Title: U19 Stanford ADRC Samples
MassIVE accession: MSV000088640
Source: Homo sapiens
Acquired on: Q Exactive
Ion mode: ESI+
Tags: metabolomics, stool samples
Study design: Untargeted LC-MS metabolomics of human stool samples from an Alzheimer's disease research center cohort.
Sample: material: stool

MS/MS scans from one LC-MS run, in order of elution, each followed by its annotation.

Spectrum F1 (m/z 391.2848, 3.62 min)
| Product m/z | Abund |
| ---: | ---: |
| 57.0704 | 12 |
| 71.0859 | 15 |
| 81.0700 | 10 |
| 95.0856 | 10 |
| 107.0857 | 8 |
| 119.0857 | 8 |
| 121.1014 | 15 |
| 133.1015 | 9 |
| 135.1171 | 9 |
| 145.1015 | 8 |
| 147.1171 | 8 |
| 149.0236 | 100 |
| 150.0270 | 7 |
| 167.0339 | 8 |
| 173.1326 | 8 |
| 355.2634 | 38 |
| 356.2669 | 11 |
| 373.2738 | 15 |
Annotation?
The ion is C24H39O4+.
Annotated peaks: 373.2738 C24H37O3+ (loss of H2O); 355.2634 C24H35O2+ (loss of 2 H2O); 173.1326 C13H17+; 167.0339 C8H7O4+; 149.0236 C8H5O3+; 147.1171 C11H15+; 145.1015 C11H13+; 135.1171 C10H15+; 133.1015 C10H13+; 121.1014 C9H13+; 119.0857 C9H11+; 107.0857 C8H11+; 95.0856 C7H11+; 81.0700 C6H9+; 71.0859 C5H11+; 57.0704 C4H9+

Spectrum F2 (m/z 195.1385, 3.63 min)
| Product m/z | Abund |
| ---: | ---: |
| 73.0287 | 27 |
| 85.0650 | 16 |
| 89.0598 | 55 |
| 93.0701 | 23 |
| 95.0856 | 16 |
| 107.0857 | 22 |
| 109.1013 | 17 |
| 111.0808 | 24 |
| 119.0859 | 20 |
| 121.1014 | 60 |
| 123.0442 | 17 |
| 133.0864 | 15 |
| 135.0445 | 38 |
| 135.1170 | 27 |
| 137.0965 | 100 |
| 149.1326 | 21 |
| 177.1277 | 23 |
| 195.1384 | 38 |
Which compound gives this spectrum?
The ion is C12H19O2+.
Annotated peaks: 195.1384 precursor; 177.1277 C12H17O+ (loss of H2O); 149.1326 C11H17+ (loss of CH2O2); 137.0965 C9H13O+ (loss of C3H6O); 135.1170 C10H15+ (loss of C2H4O2); 123.0442 C7H7O2+ (loss of C5H12); 121.1014 C9H13+ (loss of C3H6O2); 119.0859 C9H11+ (loss of C3H8O2); 111.0808 C7H11O+ (loss of C5H8O); 109.1013 C8H13+ (loss of C4H6O2); 107.0857 C8H11+ (loss of C4H8O2); 95.0856 C7H11+; 93.0701 C7H9+; 85.0650 C5H9O+; 73.0287 C3H5O2+

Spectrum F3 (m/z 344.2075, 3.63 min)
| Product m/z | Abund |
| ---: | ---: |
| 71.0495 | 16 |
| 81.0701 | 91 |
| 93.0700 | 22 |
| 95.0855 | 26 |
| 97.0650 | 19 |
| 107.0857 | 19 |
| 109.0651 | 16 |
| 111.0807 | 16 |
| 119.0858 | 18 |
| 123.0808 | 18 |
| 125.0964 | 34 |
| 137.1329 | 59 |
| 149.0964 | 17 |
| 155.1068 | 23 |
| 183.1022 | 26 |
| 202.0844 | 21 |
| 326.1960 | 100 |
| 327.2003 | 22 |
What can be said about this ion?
Tentative composition C17H30NO6+.
Annotated peaks: 326.1960 C17H28NO5+ (loss of H2O); 183.1022 C10H15O3+; 155.1068 C9H15O2+; 149.0964 C10H13O+; 137.1329 C10H17+; 125.0964 C8H13O+; 123.0808 C8H11O+; 119.0858 C9H11+; 111.0807 C7H11O+; 109.0651 C7H9O+; 107.0857 C8H11+; 97.0650 C6H9O+; 95.0855 C7H11+; 93.0700 C7H9+; 81.0701 C6H9+; 71.0495 C4H7O+

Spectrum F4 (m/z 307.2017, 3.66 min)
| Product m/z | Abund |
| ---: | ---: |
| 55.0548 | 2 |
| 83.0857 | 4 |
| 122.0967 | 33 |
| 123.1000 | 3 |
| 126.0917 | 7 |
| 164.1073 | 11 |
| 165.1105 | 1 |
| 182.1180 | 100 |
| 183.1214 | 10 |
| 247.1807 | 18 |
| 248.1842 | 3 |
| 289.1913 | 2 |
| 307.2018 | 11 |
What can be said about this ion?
Tentative composition C17H27N2O3+.
Annotated peaks: 307.2018 precursor; 247.1807 C15H23N2O+ (loss of C2H4O2); 182.1180 C10H16NO2+; 164.1073 C10H14NO+; 126.0917 C7H12NO+; 122.0967 C8H12N+

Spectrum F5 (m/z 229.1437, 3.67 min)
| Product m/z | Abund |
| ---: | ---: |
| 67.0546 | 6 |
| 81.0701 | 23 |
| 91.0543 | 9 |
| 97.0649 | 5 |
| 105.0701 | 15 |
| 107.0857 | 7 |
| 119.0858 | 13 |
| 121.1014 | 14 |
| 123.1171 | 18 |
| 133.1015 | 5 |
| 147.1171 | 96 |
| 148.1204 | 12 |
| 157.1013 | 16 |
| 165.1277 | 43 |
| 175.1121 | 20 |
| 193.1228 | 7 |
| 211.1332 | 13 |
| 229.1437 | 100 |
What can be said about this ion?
Tentative: FA 12:2;O2 (C12H20O4, [M+H]+). (fatty acid).
Annotated peaks: 229.1437 precursor; 193.1228 C12H17O2+ (loss of 2 H2O); 175.1121 C12H15O+ (loss of 3 H2O); 165.1277 C11H17O+ (loss of CH2O2 + H2O); 157.1013 C12H13+ (loss of H8O4); 147.1171 C11H15+ (loss of CH6O4); 133.1015 C10H13+ (loss of C2H8O4); 123.1171 C9H15+; 121.1014 C9H13+; 119.0858 C9H11+; 107.0857 C8H11+; 105.0701 C8H9+; 97.0649 C6H9O+; 91.0543 C7H7+; 81.0701 C6H9+; 67.0546 C5H7+

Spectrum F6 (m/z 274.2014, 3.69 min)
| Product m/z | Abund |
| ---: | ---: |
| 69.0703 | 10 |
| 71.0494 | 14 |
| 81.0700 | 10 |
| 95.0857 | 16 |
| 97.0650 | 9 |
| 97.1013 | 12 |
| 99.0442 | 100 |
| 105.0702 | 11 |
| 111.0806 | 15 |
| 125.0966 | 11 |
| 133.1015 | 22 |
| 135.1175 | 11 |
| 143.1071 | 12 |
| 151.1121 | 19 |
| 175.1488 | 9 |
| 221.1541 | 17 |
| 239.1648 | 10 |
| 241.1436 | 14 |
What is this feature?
Likely formula C14H24O4 ([M+NH4]+, ion C14H28NO4+).
Annotated peaks: 239.1648 C14H23O3+ (loss of H2O + NH3); 221.1541 C14H21O2+ (loss of 2 H2O + NH3); 175.1488 C13H19+ (loss of CH9NO4); 143.1071 C8H15O2+; 135.1175 C10H15+; 133.1015 C10H13+; 125.0966 C8H13O+; 111.0806 C7H11O+; 105.0702 C8H9+; 99.0442 C5H7O2+; 97.1013 C7H13+; 97.0650 C6H9O+; 95.0857 C7H11+; 81.0700 C6H9+; 71.0494 C4H7O+; 69.0703 C5H9+

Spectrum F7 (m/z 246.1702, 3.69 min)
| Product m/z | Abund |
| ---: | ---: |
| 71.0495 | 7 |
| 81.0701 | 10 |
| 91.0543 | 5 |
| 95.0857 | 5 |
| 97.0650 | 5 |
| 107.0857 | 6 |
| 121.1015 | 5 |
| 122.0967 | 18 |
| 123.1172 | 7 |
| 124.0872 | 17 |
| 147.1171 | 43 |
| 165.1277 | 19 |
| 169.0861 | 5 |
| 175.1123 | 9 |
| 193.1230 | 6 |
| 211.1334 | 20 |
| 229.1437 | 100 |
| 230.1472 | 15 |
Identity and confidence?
The ion is C12H24NO4+.
Annotated peaks: 229.1437 C12H21O4+ (loss of NH3); 211.1334 C12H19O3+ (loss of H2O + NH3); 193.1230 C12H17O2+ (loss of 2 H2O + NH3); 175.1123 C12H15O+ (loss of H9NO3); 169.0861 C9H13O3+ (loss of C3H11NO); 165.1277 C11H17O+ (loss of CH7NO3); 147.1171 C11H15+ (loss of CH9NO4); 123.1172 C9H15+; 121.1015 C9H13+; 107.0857 C8H11+; 97.0650 C6H9O+; 95.0857 C7H11+; 91.0543 C7H7+; 81.0701 C6H9+; 71.0495 C4H7O+

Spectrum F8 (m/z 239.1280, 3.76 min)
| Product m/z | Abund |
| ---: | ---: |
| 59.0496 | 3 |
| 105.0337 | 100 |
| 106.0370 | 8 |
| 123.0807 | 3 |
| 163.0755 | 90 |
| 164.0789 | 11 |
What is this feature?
Likely formula C13H18O4 ([M+H]+, ion C13H19O4+). Class: Benzene and substituted derivatives.
Ranked candidates for C13H18O4 [M+H]+: 1-(2-hydroxypropoxy)propan-2-yl benzoate, CC(O)COCC(C)OC(=O)c1ccccc1: 0.30; 3-(3-hydroxypropoxy)propyl benzoate, O=C(OCCCOCCCO)c1ccccc1: 0.12; 2-(2-hydroxypropoxy)propyl benzoate, CC(O)COC(C)COC(=O)c1ccccc1: 0.06; 1-(1-hydroxypropan-2-yloxy)propan-2-yl benzoate, CC(CO)OCC(C)OC(=O)c1ccccc1: 0.06; 2-(1-hydroxypropan-2-yloxy)propyl benzoate, CC(CO)OC(C)COC(=O)c1ccccc1: 0.03; not listed: 0.43
Annotated peaks: 163.0755 C10H11O2+ (loss of C3H8O2); 105.0337 C7H5O+

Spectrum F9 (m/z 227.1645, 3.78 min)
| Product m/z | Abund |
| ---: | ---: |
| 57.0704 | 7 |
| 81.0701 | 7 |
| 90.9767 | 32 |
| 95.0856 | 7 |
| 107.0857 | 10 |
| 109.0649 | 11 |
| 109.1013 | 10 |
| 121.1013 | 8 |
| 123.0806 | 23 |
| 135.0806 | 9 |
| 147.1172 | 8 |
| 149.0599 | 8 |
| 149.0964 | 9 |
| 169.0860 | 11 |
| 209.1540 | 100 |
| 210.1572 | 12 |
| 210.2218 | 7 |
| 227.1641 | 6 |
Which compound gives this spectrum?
Likely formula C13H22O3 ([M+H]+, ion C13H23O3+).
Annotated peaks: 227.1641 precursor; 209.1540 C13H21O2+ (loss of H2O); 169.0860 C9H13O3+ (loss of C4H10); 149.0964 C10H13O+ (loss of C3H10O2); 147.1172 C11H15+ (loss of C2H8O3); 123.0806 C8H11O+; 121.1013 C9H13+; 109.1013 C8H13+; 109.0649 C7H9O+; 107.0857 C8H11+; 95.0856 C7H11+; 81.0701 C6H9+; 57.0704 C4H9+

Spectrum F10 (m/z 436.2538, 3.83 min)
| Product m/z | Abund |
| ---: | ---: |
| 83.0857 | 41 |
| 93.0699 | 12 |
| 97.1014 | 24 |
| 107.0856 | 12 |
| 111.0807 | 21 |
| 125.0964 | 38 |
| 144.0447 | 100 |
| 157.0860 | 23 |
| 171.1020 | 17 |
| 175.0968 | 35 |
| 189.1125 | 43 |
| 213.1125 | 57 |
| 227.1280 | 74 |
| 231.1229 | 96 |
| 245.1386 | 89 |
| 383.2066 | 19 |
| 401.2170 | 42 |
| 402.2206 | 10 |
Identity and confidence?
The ion is C20H38NO9+. Class: Glycerolipids.
Annotated peaks: 401.2170 C20H33O8+ (loss of H2O + NH3); 383.2066 C20H31O7+ (loss of 2 H2O + NH3); 245.1386 C12H21O5+; 231.1229 C11H19O5+; 227.1280 C12H19O4+; 213.1125 C11H17O4+; 189.1125 C9H17O4+; 175.0968 C8H15O4+; 171.1020 C9H15O3+; 157.0860 C8H13O3+; 125.0964 C8H13O+; 111.0807 C7H11O+; 107.0856 C8H11+; 97.1014 C7H13+; 93.0699 C7H9+; 83.0857 C6H11+

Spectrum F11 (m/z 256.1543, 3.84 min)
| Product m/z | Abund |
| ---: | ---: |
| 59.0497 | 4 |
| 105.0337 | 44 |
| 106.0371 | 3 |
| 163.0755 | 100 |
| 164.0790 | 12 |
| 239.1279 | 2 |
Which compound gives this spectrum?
Likely formula C13H18O4 ([M+NH4]+, ion C13H22NO4+).
Ranked candidates for C13H18O4 [M+NH4]+: 1-(2-hydroxypropoxy)propan-2-yl benzoate, CC(O)COCC(C)OC(=O)c1ccccc1: 0.13; 1-(1-hydroxypropan-2-yloxy)propan-2-yl benzoate, CC(CO)OCC(C)OC(=O)c1ccccc1: 0.10; 2-(2-hydroxypropoxy)propyl benzoate, CC(O)COC(C)COC(=O)c1ccccc1: 0.04; 2-(1-hydroxypropan-2-yloxy)propyl benzoate, CC(CO)OC(C)COC(=O)c1ccccc1: 0.03; not listed: 0.70
Annotated peaks: 163.0755 C10H11O2+ (loss of C3H11NO2); 105.0337 C7H5O+; 59.0497 C3H7O+

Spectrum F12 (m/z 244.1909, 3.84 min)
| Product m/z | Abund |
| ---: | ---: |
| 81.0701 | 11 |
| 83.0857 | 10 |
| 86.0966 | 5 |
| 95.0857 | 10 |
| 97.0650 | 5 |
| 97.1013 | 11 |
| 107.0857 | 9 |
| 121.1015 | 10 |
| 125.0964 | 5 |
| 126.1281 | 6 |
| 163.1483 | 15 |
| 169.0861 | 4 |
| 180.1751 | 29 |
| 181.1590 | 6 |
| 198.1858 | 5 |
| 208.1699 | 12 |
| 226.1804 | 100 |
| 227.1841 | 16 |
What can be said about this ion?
Likely formula C13H25NO3 ([M+H]+, ion C13H26NO3+). Class: Fatty Acyls.
Ranked candidates for C13H25NO3 [M+H]+: 13-amino-13-oxotridecanoic acid, NC(=O)CCCCCCCCCCCC(=O)O (in silico): 0.21; not listed: 0.79
Annotated peaks: 226.1804 C13H24NO2+ (loss of H2O); 208.1699 C13H22NO+ (loss of 2 H2O); 198.1858 C12H24NO+ (loss of CH2O2); 181.1590 C12H21O+ (loss of CH5NO2); 180.1751 C12H22N+ (loss of CH2O2 + H2O); 163.1483 C12H19+ (loss of CH7NO3); 126.1281 C8H16N+; 125.0964 C8H13O+; 121.1015 C9H13+; 107.0857 C8H11+; 97.1013 C7H13+; 97.0650 C6H9O+; 95.0857 C7H11+; 86.0966 C5H12N+; 83.0857 C6H11+; 81.0701 C6H9+

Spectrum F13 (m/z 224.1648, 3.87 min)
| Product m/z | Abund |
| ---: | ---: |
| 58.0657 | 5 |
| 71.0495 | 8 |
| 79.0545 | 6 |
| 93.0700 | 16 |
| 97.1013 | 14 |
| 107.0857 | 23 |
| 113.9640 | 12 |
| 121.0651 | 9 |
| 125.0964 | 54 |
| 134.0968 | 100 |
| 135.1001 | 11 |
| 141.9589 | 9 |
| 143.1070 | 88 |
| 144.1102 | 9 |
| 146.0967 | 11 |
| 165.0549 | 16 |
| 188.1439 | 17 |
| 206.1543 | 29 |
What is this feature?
The ion is C13H22NO2+.
Annotated peaks: 206.1543 C13H20NO+ (loss of H2O); 188.1439 C13H18N+ (loss of 2 H2O); 146.0967 C10H12N+ (loss of C3H10O2); 143.1070 C8H15O2+ (loss of C5H7N); 134.0968 C9H12N+ (loss of C4H10O2); 125.0964 C8H13O+ (loss of C5H9NO); 121.0651 C8H9O+; 107.0857 C8H11+; 97.1013 C7H13+; 93.0700 C7H9+; 79.0545 C6H7+; 71.0495 C4H7O+; 58.0657 C3H8N+

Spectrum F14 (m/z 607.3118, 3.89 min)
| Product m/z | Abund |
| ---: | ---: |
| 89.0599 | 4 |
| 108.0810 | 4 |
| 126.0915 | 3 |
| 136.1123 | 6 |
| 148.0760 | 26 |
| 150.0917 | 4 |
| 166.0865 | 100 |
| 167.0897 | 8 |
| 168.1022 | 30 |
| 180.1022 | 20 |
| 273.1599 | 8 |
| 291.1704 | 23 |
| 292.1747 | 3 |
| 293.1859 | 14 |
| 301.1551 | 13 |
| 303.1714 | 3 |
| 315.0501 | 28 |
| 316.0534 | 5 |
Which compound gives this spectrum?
The ion is C33H43N4O7+. Class: Tetrapyrroles and derivatives.
Annotated peaks: 315.0501 C16H11O7+; 301.1551 C17H21N2O3+; 293.1859 C16H25N2O3+; 291.1704 C16H23N2O3+; 273.1599 C16H21N2O2+; 180.1022 C10H14NO2+; 168.1022 C9H14NO2+; 166.0865 C9H12NO2+; 150.0917 C9H12NO+; 148.0760 C9H10NO+; 136.1123 C9H14N+; 108.0810 C7H10N+

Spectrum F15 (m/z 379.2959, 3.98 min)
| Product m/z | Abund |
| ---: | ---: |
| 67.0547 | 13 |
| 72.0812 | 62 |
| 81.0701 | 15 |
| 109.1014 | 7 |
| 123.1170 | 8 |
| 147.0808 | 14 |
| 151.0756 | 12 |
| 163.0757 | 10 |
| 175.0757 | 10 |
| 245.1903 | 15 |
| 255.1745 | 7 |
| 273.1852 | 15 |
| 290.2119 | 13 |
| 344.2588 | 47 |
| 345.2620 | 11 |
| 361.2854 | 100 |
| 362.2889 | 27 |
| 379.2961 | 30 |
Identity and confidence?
Likely formula C22H38N2O3 ([M+H]+, ion C22H39N2O3+).
Annotated peaks: 379.2961 precursor; 361.2854 C22H37N2O2+ (loss of H2O); 344.2588 C22H34NO2+ (loss of H2O + NH3); 290.2119 C18H28NO2+ (loss of C4H11NO); 245.1903 C17H25O+; 175.0757 C11H11O2+; 163.0757 C10H11O2+; 151.0756 C9H11O2+; 147.0808 C10H11O+; 123.1170 C9H15+; 109.1014 C8H13+; 81.0701 C6H9+; 72.0812 C4H10N+; 67.0547 C5H7+

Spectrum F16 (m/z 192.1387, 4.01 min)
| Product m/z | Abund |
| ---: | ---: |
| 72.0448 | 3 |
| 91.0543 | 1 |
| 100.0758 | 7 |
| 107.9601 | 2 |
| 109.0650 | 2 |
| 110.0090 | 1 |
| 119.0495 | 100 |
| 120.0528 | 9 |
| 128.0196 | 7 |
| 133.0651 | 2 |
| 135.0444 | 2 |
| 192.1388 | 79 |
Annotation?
The ion is C12H18NO+. Class: Benzene and substituted derivatives.
Annotated peaks: 192.1388 precursor; 119.0495 C8H7O+ (loss of C4H11N); 100.0758 C5H10NO+ (loss of C7H8)

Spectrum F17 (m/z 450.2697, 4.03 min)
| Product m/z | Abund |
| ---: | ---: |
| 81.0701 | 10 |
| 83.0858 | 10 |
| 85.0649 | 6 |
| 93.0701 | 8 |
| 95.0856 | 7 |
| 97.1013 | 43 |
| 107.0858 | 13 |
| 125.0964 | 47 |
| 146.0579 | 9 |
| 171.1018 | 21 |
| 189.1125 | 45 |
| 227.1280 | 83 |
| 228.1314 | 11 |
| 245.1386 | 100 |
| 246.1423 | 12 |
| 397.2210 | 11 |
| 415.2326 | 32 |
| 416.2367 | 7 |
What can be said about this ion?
Tentative composition C21H40NO9+.
Annotated peaks: 415.2326 C21H35O8+ (loss of H2O + NH3); 245.1386 C12H21O5+; 227.1280 C12H19O4+; 189.1125 C9H17O4+; 171.1018 C9H15O3+; 125.0964 C8H13O+; 107.0858 C8H11+; 97.1013 C7H13+; 95.0856 C7H11+; 93.0701 C7H9+; 85.0649 C5H9O+; 83.0858 C6H11+; 81.0701 C6H9+

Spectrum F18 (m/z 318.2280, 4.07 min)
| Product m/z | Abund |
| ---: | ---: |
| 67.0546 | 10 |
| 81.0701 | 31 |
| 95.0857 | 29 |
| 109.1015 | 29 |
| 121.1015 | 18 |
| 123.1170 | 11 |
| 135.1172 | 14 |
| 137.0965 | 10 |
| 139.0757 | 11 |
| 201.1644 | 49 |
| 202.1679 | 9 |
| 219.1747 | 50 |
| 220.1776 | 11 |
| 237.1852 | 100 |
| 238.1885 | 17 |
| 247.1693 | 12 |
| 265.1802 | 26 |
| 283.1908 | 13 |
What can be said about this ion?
Likely formula C16H28O5 ([M+NH4]+, ion C16H32NO5+).
Annotated peaks: 283.1908 C16H27O4+ (loss of H2O + NH3); 265.1802 C16H25O3+ (loss of 2 H2O + NH3); 247.1693 C16H23O2+ (loss of H9NO3); 237.1852 C15H25O2+ (loss of CH7NO3); 219.1747 C15H23O+ (loss of CH9NO4); 201.1644 C15H21+; 139.0757 C8H11O2+; 137.0965 C9H13O+; 135.1172 C10H15+; 123.1170 C9H15+; 121.1015 C9H13+; 109.1015 C8H13+; 95.0857 C7H11+; 81.0701 C6H9+; 67.0546 C5H7+

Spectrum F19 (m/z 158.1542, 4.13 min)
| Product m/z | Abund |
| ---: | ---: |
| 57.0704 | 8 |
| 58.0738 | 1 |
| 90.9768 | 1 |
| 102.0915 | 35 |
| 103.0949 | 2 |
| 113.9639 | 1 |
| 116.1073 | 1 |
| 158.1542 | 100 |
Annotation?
Likely formula C9H19NO ([M+H]+, ion C9H20NO+).
Annotated peaks: 158.1542 precursor; 102.0915 C5H12NO+ (loss of C4H8); 57.0704 C4H9+

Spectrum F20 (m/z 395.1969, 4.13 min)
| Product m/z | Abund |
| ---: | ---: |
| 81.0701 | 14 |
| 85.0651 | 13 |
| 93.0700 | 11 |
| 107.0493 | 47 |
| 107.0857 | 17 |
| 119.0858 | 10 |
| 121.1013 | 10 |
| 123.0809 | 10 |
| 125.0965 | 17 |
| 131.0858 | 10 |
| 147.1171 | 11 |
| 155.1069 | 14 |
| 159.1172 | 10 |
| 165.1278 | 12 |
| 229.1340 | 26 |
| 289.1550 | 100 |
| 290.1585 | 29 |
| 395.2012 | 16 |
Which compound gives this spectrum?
Likely formula C23H26N2O4 ([M+H]+, ion C23H27N2O4+).
Annotated peaks: 395.2012 precursor; 289.1550 C16H21N2O3+; 229.1340 C14H17N2O+; 165.1278 C11H17O+; 159.1172 C12H15+; 155.1069 C9H15O2+; 147.1171 C11H15+; 131.0858 C10H11+; 125.0965 C8H13O+; 123.0809 C8H11O+; 121.1013 C9H13+; 119.0858 C9H11+; 107.0857 C8H11+; 107.0493 C7H7O+; 93.0700 C7H9+; 85.0651 C5H9O+; 81.0701 C6H9+
